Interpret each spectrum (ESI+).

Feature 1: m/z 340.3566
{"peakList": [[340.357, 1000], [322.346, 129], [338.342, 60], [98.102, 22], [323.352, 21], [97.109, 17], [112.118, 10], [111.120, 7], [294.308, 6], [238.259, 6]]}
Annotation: Ion C22H46NO+, likely [M+H]+ of C22H45NO; structure open. RT = 561 s.
Chance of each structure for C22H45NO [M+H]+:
28% 2-[[(Z)-icos-11-enyl]amino]ethanol, CCCCCCCCC=CCCCCCCCCCCNCCO
6% 3-(nonadec-1-enylamino)propan-1-ol, CCCCCCCCCCCCCCCCCC=CNCCCO
3% CCCCCCCCCCCCCCCCC1CCC(O)C(C)N1 (in silico)
63% other
Annotated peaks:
322.346 C22H44N+
340.357 C22H46NO+ (precursor)

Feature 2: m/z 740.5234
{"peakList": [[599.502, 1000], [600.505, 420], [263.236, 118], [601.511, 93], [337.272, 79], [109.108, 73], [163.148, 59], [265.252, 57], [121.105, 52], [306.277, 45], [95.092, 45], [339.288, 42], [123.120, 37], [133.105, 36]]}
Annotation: Level 3: PE 36:4 | C41H74NO8P | [M+H]+. RT = 732 s.
Annotated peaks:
163.148 C12H19+
265.252 C18H33O+

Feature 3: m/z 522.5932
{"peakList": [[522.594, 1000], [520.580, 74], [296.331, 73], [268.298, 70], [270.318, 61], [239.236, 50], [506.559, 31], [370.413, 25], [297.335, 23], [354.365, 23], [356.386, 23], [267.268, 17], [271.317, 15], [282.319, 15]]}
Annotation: Not annotated. RT = 697 s

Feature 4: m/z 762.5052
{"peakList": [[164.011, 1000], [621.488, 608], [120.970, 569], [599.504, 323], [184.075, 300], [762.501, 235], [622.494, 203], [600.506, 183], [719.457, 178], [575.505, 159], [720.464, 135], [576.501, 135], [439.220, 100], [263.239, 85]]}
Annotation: The ion is C41H74NNaO8P+. Likely class: Glycerophospholipids. RT = 732 s.
Annotated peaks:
120.970 C2H2O4P+
263.239 C18H31O+
621.488 C39H66NaO4+
719.457 C38H67NNaO8P+•
720.464 C38H68NNaO8P+
762.501 C41H74NNaO8P+ (precursor)

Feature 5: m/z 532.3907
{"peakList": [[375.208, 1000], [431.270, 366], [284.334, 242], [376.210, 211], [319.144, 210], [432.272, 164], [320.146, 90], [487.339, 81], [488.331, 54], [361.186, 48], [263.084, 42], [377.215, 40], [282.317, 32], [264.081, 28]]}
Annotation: The ion is C32H55NO3P+. Likely class: Benzene and substituted derivatives. RT = 518 s.
Annotated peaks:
263.084 C14H16O3P+
284.334 C19H42N+
375.208 C22H32O3P+
487.339 C30H48O3P+
488.331 C29H47NO3P+

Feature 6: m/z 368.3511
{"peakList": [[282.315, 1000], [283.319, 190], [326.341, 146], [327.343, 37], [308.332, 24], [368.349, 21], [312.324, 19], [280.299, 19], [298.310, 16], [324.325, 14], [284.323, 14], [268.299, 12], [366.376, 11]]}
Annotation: The ion is C23H46NO2+. RT = 542 s.
Annotated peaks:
282.315 C19H40N+
326.341 C21H44NO+

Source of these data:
Organism: Trachymyrmex septentrionalis
Instrument: impact
Study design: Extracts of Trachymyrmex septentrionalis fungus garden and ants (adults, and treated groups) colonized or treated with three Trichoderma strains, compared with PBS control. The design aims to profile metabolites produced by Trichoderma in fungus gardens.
Run details: material: ant; extract: dichloromethane-methanol 2:1; treatment: control (PBS)
Project: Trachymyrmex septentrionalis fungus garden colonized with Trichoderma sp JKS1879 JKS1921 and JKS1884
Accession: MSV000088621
